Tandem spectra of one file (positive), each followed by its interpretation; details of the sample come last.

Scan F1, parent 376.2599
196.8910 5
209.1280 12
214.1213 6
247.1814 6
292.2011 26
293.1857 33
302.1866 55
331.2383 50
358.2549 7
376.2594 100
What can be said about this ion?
Likely formula C21H33N3O3 ([M+H]+, ion C21H34N3O3+). (p = 0.94). Retention time: 15.1 min.
Ranked candidates for C21H33N3O3 [M+H]+: CC(C)(C)C(=O)Nc1cc(NC(=O)C(C)(C)C)cc(NC(=O)C(C)(C)C)c1: 52%; N-[3,5-bis(2-methylbutanoylamino)phenyl]-2-methylbutanamide, CCC(C)C(=O)Nc1cc(NC(=O)C(C)CC)cc(NC(=O)C(C)CC)c1: 10%; CC(C)(C)C(=O)Nc1ccc(NC(=O)C(C)(C)C)c(NC(=O)C(C)(C)C)c1: 3%; none of these: 35%
Peak formulas, by exact mass: 209.1280 = C11H17N2O2+; 214.1213 = C14H16NO+; 292.2011 = C16H26N3O2+ (C5H8O lost); 293.1857 = C16H25N2O3+ (C5H9N lost); 302.1866 = C19H26O3+•; 376.2594 = precursor

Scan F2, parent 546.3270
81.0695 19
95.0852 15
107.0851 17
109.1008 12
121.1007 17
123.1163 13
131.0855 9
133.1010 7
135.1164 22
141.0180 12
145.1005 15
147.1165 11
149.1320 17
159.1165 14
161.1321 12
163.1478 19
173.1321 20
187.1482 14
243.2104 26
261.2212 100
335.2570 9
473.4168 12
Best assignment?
Likely formula C27H44O10 ([M+NH4]+, ion C27H48NO10+). Class: Fatty Acyls. (p = 0.96). Retention time: 15.2 min.
Peak formulas, by exact mass: 81.0695 = C6H9+; 95.0852 = C7H11+; 107.0851 = C8H11+; 109.1008 = C8H13+; 121.1007 = C9H13+; 123.1163 = C9H15+; 131.0855 = C10H11+; 133.1010 = C10H13+; 135.1164 = C10H15+; 141.0180 = C6H5O4+; 145.1005 = C11H13+; 147.1165 = C11H15+; 149.1320 = C11H17+; 159.1165 = C12H15+; 161.1321 = C12H17+; 163.1478 = C12H19+; 173.1321 = C13H17+; 187.1482 = C14H19+; 243.2104 = C18H27+; 261.2212 = C18H29O+; 335.2570 = C21H35O3+

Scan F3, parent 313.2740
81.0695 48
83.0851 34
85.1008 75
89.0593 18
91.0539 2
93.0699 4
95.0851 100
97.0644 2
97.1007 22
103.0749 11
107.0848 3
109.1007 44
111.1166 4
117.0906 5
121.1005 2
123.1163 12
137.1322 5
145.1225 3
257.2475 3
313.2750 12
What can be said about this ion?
The ion is C19H37O3+. Class: Glycerolipids. (p = 1.00). Retention time: 15.3 min.
Peak formulas, by exact mass: 81.0695 = C6H9+; 83.0851 = C6H11+; 85.1008 = C6H13+; 95.0851 = C7H11+; 97.1007 = C7H13+; 103.0749 = C5H11O2+; 109.1007 = C8H13+; 117.0906 = C6H13O2+; 123.1163 = C9H15+; 137.1322 = C10H17+; 313.2750 = precursor

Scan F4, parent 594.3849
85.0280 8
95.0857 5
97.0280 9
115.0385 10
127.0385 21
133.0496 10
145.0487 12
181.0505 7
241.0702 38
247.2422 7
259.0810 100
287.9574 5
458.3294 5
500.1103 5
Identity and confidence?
Likely formula C29H52O11 ([M+NH4]+, ion C29H56NO11+). (p = 0.96). Retention time: 15.3 min.
Peak formulas, by exact mass: 85.0280 = C4H5O2+; 95.0857 = C7H11+; 97.0280 = C5H5O2+; 115.0385 = C5H7O3+; 127.0385 = C6H7O3+; 133.0496 = C5H9O4+; 145.0487 = C6H9O4+; 241.0702 = C11H13O6+; 259.0810 = C11H15O7+

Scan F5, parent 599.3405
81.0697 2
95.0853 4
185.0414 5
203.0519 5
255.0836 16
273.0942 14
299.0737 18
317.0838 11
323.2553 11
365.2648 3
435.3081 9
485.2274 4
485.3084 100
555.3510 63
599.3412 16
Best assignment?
Likely formula C29H52O11 ([M+Na]+, ion C29H52NaO11+). Another ion of the same compound would help confirm this. (p = 0.90). Retention time: 15.5 min.
Peak formulas, by exact mass: 185.0414 = C6H10NaO5+; 203.0519 = C6H12NaO6+; 255.0836 = C10H16NaO6+; 273.0942 = C10H18NaO7+; 299.0737 = C11H16NaO8+; 317.0838 = C11H18NaO9+; 323.2553 = C18H36NaO3+; 435.3081 = C26H43O5+; 485.3084 = C26H45O8+; 599.3412 = precursor

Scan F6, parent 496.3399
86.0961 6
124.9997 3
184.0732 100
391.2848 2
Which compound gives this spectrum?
The ion is C24H51NO7P+. Class: Glycerophospholipids. (p = 1.00). Retention time: 15.6 min.
Peak formulas, by exact mass: 86.0961 = C5H12N+; 184.0732 = C5H15NO4P+

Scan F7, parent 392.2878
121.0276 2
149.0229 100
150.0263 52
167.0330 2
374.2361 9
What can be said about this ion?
Unknown. Retention time: 15.7 min.

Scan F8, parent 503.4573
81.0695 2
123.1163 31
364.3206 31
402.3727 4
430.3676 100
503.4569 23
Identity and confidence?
Formula C32H58N2O2 ([M+H]+), rings plus double bonds: 5. No structure assigned. Retention time: 15.7 min.
Peak formulas, by exact mass: 123.1163 = C9H15+; 364.3206 = C23H42NO2+; 430.3676 = C28H48NO2+ (C4H11N lost); 503.4569 = precursor

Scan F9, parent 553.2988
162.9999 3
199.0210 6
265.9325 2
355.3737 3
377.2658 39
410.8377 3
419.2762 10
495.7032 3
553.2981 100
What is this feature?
Likely formula C27H46O10 ([M+Na]+, ion C27H46NaO10+). (p = 0.96). Retention time: 15.7 min.
Ranked candidates for C27H46O10 [M+Na]+: CCCCCC=CCC=CCCCCCCCC(=O)OCC(O)COC1OC(C(=O)O)C(O)C(O)C1O: 20%; none of these: 80%
Peak formulas, by exact mass: 162.9999 = C6H4NaO4+; 199.0210 = C6H8NaO6+; 377.2658 = C21H38NaO4+; 419.2762 = C23H40NaO5+; 553.2981 = precursor

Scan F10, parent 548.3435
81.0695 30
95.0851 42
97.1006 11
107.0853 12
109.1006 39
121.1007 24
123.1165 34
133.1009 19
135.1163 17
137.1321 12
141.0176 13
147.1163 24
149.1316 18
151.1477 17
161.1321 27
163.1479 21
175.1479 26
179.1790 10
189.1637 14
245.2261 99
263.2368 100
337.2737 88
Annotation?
Likely formula C27H46O10 ([M+NH4]+, ion C27H50NO10+). (p = 0.93). Retention time: 15.7 min.
Peak formulas, by exact mass: 81.0695 = C6H9+; 95.0851 = C7H11+; 97.1006 = C7H13+; 107.0853 = C8H11+; 109.1006 = C8H13+; 121.1007 = C9H13+; 123.1165 = C9H15+; 133.1009 = C10H13+; 135.1163 = C10H15+; 137.1321 = C10H17+; 141.0176 = C6H5O4+; 147.1163 = C11H15+; 149.1316 = C11H17+; 151.1477 = C11H19+; 161.1321 = C12H17+; 163.1479 = C12H19+; 175.1479 = C13H19+; 179.1790 = C13H23+; 189.1637 = C14H21+; 245.2261 = C18H29+; 263.2368 = C18H31O+

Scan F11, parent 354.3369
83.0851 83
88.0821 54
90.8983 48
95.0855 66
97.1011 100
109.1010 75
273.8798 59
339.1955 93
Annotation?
The ion is C22H44NO2+. (p = 1.00). Retention time: 15.9 min.
Peak formulas, by exact mass: 83.0851 = C6H11+; 95.0855 = C7H11+; 97.1011 = C7H13+; 109.1010 = C8H13+

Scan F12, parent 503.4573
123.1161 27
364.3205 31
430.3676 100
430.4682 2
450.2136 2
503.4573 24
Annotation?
Level 4: C32H58N2O2 | [M+H]+. Retention time: 15.9 min.
Peak formulas, by exact mass: 123.1161 = C9H15+; 364.3205 = C23H42NO2+; 430.3676 = C28H48NO2+ (C4H11N lost); 503.4573 = precursor

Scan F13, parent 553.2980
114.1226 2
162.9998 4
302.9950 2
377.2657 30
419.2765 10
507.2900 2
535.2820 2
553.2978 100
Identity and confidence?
Likely formula C27H46O10 ([M+Na]+, ion C27H46NaO10+). (p = 0.96). Retention time: 15.9 min.
Ranked candidates for C27H46O10 [M+Na]+: CCCCCC=CCC=CCCCCCCCC(=O)OCC(O)COC1OC(C(=O)O)C(O)C(O)C1O: 20%; none of these: 80%
Peak formulas, by exact mass: 162.9998 = C6H4NaO4+; 377.2657 = C21H38NaO4+; 419.2765 = C23H40NaO5+; 507.2900 = C26H44NaO8+ (CH2O2 lost); 553.2978 = precursor

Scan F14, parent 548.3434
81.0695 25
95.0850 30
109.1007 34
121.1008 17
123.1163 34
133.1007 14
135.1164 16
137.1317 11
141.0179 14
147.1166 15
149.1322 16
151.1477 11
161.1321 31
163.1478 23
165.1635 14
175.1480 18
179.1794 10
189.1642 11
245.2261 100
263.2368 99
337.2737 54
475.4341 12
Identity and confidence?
Likely formula C27H46O10 ([M+NH4]+, ion C27H50NO10+). Class: Fatty Acyls. (p = 0.93). Retention time: 15.9 min.
Peak formulas, by exact mass: 81.0695 = C6H9+; 95.0850 = C7H11+; 109.1007 = C8H13+; 121.1008 = C9H13+; 123.1163 = C9H15+; 133.1007 = C10H13+; 135.1164 = C10H15+; 137.1317 = C10H17+; 141.0179 = C6H5O4+; 147.1166 = C11H15+; 149.1322 = C11H17+; 151.1477 = C11H19+; 161.1321 = C12H17+; 163.1478 = C12H19+; 165.1635 = C12H21+; 175.1480 = C13H19+; 179.1794 = C13H23+; 245.2261 = C18H29+; 263.2368 = C18H31O+

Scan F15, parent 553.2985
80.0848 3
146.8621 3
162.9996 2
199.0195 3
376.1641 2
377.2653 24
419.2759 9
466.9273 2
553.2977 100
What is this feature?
Likely formula C27H46O10 ([M+Na]+, ion C27H46NaO10+). (p = 0.95). Retention time: 16.0 min.
Ranked candidates for C27H46O10 [M+Na]+: CCCCCC=CCC=CCCCCCCCC(=O)OCC(O)COC1OC(C(=O)O)C(O)C(O)C1O: 20%; none of these: 80%
Peak formulas, by exact mass: 162.9996 = C6H4NaO4+; 377.2653 = C21H38NaO4+; 419.2759 = C23H40NaO5+; 553.2977 = precursor

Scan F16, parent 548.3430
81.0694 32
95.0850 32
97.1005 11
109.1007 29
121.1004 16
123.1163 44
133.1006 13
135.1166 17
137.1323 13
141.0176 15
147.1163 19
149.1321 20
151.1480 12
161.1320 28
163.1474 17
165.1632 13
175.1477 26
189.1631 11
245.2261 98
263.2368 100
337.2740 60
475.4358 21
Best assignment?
Likely formula C27H46O10 ([M+NH4]+, ion C27H50NO10+). Class: Fatty Acyls. (p = 0.92). Retention time: 16.0 min.
Peak formulas, by exact mass: 81.0694 = C6H9+; 95.0850 = C7H11+; 97.1005 = C7H13+; 109.1007 = C8H13+; 121.1004 = C9H13+; 123.1163 = C9H15+; 133.1006 = C10H13+; 135.1166 = C10H15+; 137.1323 = C10H17+; 141.0176 = C6H5O4+; 147.1163 = C11H15+; 149.1321 = C11H17+; 151.1480 = C11H19+; 161.1320 = C12H17+; 163.1474 = C12H19+; 165.1632 = C12H21+; 175.1477 = C13H19+; 189.1631 = C14H21+; 245.2261 = C18H29+; 263.2368 = C18H31O+

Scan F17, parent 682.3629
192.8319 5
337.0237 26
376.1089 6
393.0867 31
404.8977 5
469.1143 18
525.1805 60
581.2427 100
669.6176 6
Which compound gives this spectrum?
Not annotated. Retention time: 16.1 min.

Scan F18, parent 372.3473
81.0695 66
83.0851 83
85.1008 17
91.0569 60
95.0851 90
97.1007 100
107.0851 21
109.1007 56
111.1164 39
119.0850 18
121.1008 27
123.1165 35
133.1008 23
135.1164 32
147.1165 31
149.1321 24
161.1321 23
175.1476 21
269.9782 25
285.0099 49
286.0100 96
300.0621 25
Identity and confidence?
The ion is C22H46NO3+. (p = 0.99). Retention time: 16.3 min.
Peak formulas, by exact mass: 81.0695 = C6H9+; 83.0851 = C6H11+; 85.1008 = C6H13+; 95.0851 = C7H11+; 97.1007 = C7H13+; 107.0851 = C8H11+; 109.1007 = C8H13+; 111.1164 = C8H15+; 119.0850 = C9H11+; 121.1008 = C9H13+; 123.1165 = C9H15+; 133.1008 = C10H13+; 135.1164 = C10H15+; 147.1165 = C11H15+; 149.1321 = C11H17+; 161.1321 = C12H17+; 175.1476 = C13H19+

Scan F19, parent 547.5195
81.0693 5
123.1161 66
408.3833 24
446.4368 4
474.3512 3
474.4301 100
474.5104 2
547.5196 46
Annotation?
Likely formula C35H66N2O2 ([M+H]+, ion C35H67N2O2+). (p = 0.91). Retention time: 16.3 min.
Ranked candidates for C35H66N2O2 [M+H]+: CCCCCCCCCCCCCCCCCCCCCCC1CC(=O)N(C2CC(C)(C)NC(C)(C)C2)C1=O (in silico): 18%; CCCCCCCCCCCCCCCCC(C)C(C)CC1C(=O)N(C2CC(C)(C)NC(C)(C)C2)C(=O)C1C: 5%; CCCCCCCCCCCCCCCCCCC(C)CC1C(=O)N(C2CC(C)(C)NC(C)(C)C2)C(=O)C1C: 4%; none of these: 73%
Peak formulas, by exact mass: 81.0693 = C6H9+; 123.1161 = C9H15+; 408.3833 = C26H50NO2+; 474.4301 = C31H56NO2+ (C4H11N lost); 547.5196 = precursor

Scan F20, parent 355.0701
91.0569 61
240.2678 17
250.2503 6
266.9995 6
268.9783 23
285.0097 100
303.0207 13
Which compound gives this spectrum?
Unknown. Retention time: 16.3 min.

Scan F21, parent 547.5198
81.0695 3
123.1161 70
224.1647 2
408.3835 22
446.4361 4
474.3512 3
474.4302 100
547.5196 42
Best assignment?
The ion is C35H67N2O2+. (p = 0.93). Retention time: 16.4 min.
Peak formulas, by exact mass: 123.1161 = C9H15+; 474.4302 = C31H56NO2+ (C4H11N lost); 547.5196 = precursor

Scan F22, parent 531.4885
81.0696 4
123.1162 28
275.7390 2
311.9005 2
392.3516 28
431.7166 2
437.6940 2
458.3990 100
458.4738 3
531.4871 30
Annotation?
Formula only (level 4): C34H62N2O2, [M+H]+. Retention time: 16.4 min.
Peak formulas, by exact mass: 123.1162 = C9H15+; 392.3516 = C25H46NO2+; 458.3990 = C30H52NO2+ (C4H11N lost); 531.4871 = precursor

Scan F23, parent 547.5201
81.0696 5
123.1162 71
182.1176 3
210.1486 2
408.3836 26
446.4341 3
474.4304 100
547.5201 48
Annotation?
The ion is C35H67N2O2+. (p = 0.93). Retention time: 16.4 min.
Peak formulas, by exact mass: 81.0696 = C6H9+; 123.1162 = C9H15+; 474.4304 = C31H56NO2+ (C4H11N lost); 547.5201 = precursor

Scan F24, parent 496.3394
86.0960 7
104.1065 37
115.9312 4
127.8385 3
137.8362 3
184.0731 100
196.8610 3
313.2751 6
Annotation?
[M+H]+ of LPC 16:0, C24H50NO7P (rule-based lipid annotation). The spectrum gives chain length, not branching or attachment site. Retention time: 16.6 min.
Peak formulas, by exact mass: 86.0960 = C5H12N+; 104.1065 = C5H14NO+; 184.0731 = C5H15NO4P+

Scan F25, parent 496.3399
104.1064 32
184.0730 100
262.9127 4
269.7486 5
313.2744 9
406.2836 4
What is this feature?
[M+H]+ of LPC 16:0, C24H50NO7P (rule-based lipid annotation). Retention time: 16.6 min.
Peak formulas, by exact mass: 104.1064 = C5H14NO+; 184.0730 = C5H15NO4P+

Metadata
Sample origin: Sorghum bicolor
Mass spectrometer: Orbitrap Fusion
Preparation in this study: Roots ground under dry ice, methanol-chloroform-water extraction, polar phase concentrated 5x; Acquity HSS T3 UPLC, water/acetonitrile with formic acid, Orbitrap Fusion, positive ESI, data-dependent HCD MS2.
Strain: accession PI29
Method: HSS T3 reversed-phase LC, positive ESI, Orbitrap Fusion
Material: root
Data set: Sorghum Root Metabolomics
